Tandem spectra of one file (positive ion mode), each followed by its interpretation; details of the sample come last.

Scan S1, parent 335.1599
<86.0964, 125>
<124.0755, 147>
<138.0916, 203>
<148.0755, 408> = C9H10NO+
<166.0863, 1058> = C9H12NO2+
<207.1127, 234>
<212.1074, 152>
<214.1231, 214>
<229.1335, 1004> = C14H17N2O+
<230.1371, 130>
<240.1008, 161>
<242.1023, 104>
<243.1125, 130>
<257.1283, 10000> = C15H17N2O2+
<258.1318, 880>
<259.1437, 593> = C15H19N2O2+
<273.1594, 123>
<285.1231, 1642> = C16H17N2O3+
<286.1265, 217>
<303.1334, 4856> = C16H19N2O4+
<304.1367, 472>
<317.1489, 107>
Annotation: Ion C17H23N2O5+, likely [M+H]+ of C17H22N2O5; structure open. Confidence 0.97. Observed at 212 s.

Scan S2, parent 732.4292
<70.0654, 8477> = C4H8N+
<72.0810, 1576> = C4H10N+
<86.0965, 7612> = C5H12N+
<120.0808, 10000> = C8H10N+
<121.0844, 315>
<143.1179, 3142> = C7H15N2O+
<157.0972, 2371> = C7H13N2O2+
<167.0815, 4390> = C8H11N2O2+
<171.1128, 2473> = C8H15N2O2+
<173.1285, 2578> = C8H17N2O2+
<185.0920, 5396> = C8H13N2O3+
<201.1236, 1534> = C9H17N2O3+
<217.1340, 914> = C13H17N2O+
<231.1703, 2119> = C11H23N2O3+
<245.1286, 826> = C14H17N2O2+
<252.1705, 468> = C13H22N3O2+
<270.1811, 614> = C13H24N3O3+
<273.1594, 671> = C16H21N2O2+
<280.1649, 2756> = C14H22N3O3+
<298.1757, 1981> = C14H24N3O4+
<314.1487, 1025>
<318.1814, 406> = C17H24N3O3+
<332.1590, 641>
<397.2460, 302>
<415.2552, 6284> = C19H35N4O6+
<416.2595, 659>
<562.3230, 635> = C28H44N5O7+
<597.3428, 309>
Annotation: Ion C36H58N7O9+, likely [M+H]+ of C36H57N7O9; structure open. Confidence 0.96. Observed at 216 s.

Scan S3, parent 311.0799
<65.0390, 129> = C5H5+
<68.0498, 163>
<92.0494, 2010> = C6H6N+
<93.0578, 104>
<108.0444, 3389> = C6H6NO+
<109.0477, 108>
<110.0600, 231> = C6H8NO+
<127.0502, 243> = C5H7N2O2+
<154.0612, 293> = C6H8N3O2+
<155.0688, 479>
<156.0114, 6338> = C6H6NO2S+
<156.0768, 7246> = C6H10N3O2+
<157.0149, 218>
<157.0807, 254>
<173.0584, 310>
<218.0231, 1145> = C6H8N3O4S+
<230.0800, 314>
<236.0328, 103>
<245.1032, 1855> = C12H13N4O2+
<246.1065, 150>
<311.0803, 10000> = C12H15N4O4S+ (precursor)
Annotation: [M+H]+, C12H14N4O4S, COc1cc(NS(=O)(=O)c2ccc(N)cc2)nc(OC)n1, Sulfadimethoxine [level 2] The spectrum does not separate it from Sulfadoxine (COc1ncnc(NS(=O)(=O)c2ccc(N)cc2)c1OC). Compound class: Benzenoids / Benzene and substituted derivatives. Observed at 215 s.

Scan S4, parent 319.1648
<106.0650, 243>
<108.0808, 129>
<124.0757, 605> = C7H10NO+
<126.0913, 147>
<132.0807, 275>
<134.0599, 284>
<135.0678, 223>
<136.0757, 240>
<138.0912, 106>
<148.0756, 10000> = C9H10NO+
<149.0802, 463>
<150.0915, 204>
<166.0863, 9331> = C9H12NO2+
<167.0897, 422>
<176.0706, 477> = C10H10NO2+
<177.0784, 171>
<178.0863, 255>
<194.0811, 5889> = C10H12NO3+
<195.0848, 279>
<231.1492, 329>
<259.1439, 277>
<273.1593, 2256> = C16H21N2O2+
<274.1632, 189>
<283.1440, 171>
<291.1696, 242>
<301.1539, 1160> = C17H21N2O3+
<302.1573, 109>
<319.1652, 239> = C17H23N2O4+ (precursor)
Annotation: Composition C17H23N2O4+; not identified further. Confidence 0.99. Observed at 215 s.

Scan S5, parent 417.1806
<70.0655, 396>
<72.0809, 328>
<84.0809, 209>
<86.0965, 603> = C5H12N+
<107.0491, 10000> = C7H7O+
<108.0521, 365>
<120.0807, 168>
<124.0756, 198>
<130.0651, 5508> = C9H8N+
<131.0685, 227>
<144.0805, 230>
<146.0602, 886> = C9H8NO+
<180.1020, 222>
<188.0706, 8379> = C11H10NO2+
<189.0740, 495>
<200.0704, 335>
<205.0975, 424> = C11H13N2O2+
<234.0917, 1074> = C16H12NO+
<236.1066, 171>
<248.1072, 292>
<294.1119, 9741> = C18H16NO3+
<295.1153, 1024>
<311.1384, 1461> = C18H19N2O3+
<400.1545, 1268> = C25H22NO4+
<401.1569, 258>
Annotation: Ion C25H25N2O4+, likely [M+H]+ of C25H24N2O4; structure open. Confidence 0.99. Observed at 215 s.

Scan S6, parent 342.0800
<72.0811, 139>
<86.0965, 76>
<168.0682, 483>
<176.0260, 456>
<202.0837, 180>
<203.0370, 3179> = C11H8ClN2+
<204.0410, 156>
<217.0710, 706>
<218.0750, 133>
<262.0896, 100>
<270.0472, 88> = C16H10ClFN+
<289.1005, 281>
<296.0502, 339>
<297.0582, 583> = C17H11ClFN2+
<304.0625, 149> = C18H11ClN3+
<324.0696, 7354> = C18H12ClFN3+
<325.0727, 656>
<342.0806, 10000> = C18H14ClFN3O+ (precursor)
Annotation: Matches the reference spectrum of alpha-Hydroxymidazolam. Formula C18H13ClFN3O, ion [M+H]+, structure c12ccc(Cl)cc1C(c1ccccc1F)=NCc1cnc(CO)n1-2. Stereochemistry is not determined. Observed at 217 s.

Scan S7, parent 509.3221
<70.0654, 3760> = C4H8N+
<72.0812, 1178> = C4H10N+
<84.0444, 183> = C4H6NO+
<84.0808, 627> = C5H10N+
<86.0965, 2161> = C5H12N+
<87.0998, 146>
<89.0597, 152>
<104.0530, 125>
<116.0705, 181> = C5H10NO2+
<120.0806, 1417> = C8H10N+
<129.1021, 384> = C6H13N2O+
<136.0757, 213> = C8H10NO+
<159.0919, 348> = C10H11N2+
<180.1017, 201> = C10H14NO2+
<199.1079, 132>
<213.1570, 126>
<229.1547, 1533> = C11H21N2O3+
<230.1571, 169>
<365.2592, 923> = C24H33N2O+
<383.2706, 409> = C24H35N2O2+
<401.2806, 1242> = C24H37N2O3+
<419.2713, 140>
<455.2915, 545> = C27H39N2O4+
<473.3018, 790> = C27H41N2O5+
<474.3002, 139>
<491.3109, 2096> = C27H43N2O6+
<492.3130, 385>
<509.3226, 10000> = C27H45N2O7+ (precursor)
Annotation: Best ion formula, uncertain: C27H45N2O7+. Confidence 0.80. Observed at 212 s.

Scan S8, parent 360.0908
<68.0498, 1691> = C4H6N+
<70.0653, 268> = C4H8N+
<72.0809, 223>
<83.0604, 225>
<84.0808, 98>
<86.0966, 533>
<87.0551, 75>
<88.0393, 438> = C3H6NO2+
<114.0550, 253> = C5H8NO2+
<120.0805, 86>
<124.0759, 216>
<130.0651, 83>
<152.0264, 200>
<152.0706, 447> = C8H10NO2+
<182.1176, 445>
<249.0581, 232>
<258.0482, 233>
<259.0563, 185>
<260.0625, 214>
<273.0586, 6309> = C15H11ClFN2+
<274.0620, 626>
<287.0742, 856> = C16H13ClFN2+
<289.0538, 441>
<299.0742, 311> = C17H13ClFN2+
<315.0682, 259>
<331.0637, 301> = C17H13ClFN2O2+
<342.0804, 327> = C18H14ClFN3O+
<360.0912, 10000> = C18H16ClFN3O2+ (precursor)
Annotation: Ion C18H16ClFN3O2+, likely [M+H]+ of C18H15ClFN3O2; structure open. Confidence 0.92. Observed at 216 s.

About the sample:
Species: Homo sapiens
Mass spectrometer: Q Exactive
Preparation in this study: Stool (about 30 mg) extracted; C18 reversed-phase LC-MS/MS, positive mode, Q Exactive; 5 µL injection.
Sample metadata: material: feces; clinical group: inflammatory bowel disease; method: C18 reversed-phase, positive mode, Q Exactive
Title: SEED - Hyperbaric
Tags: stool
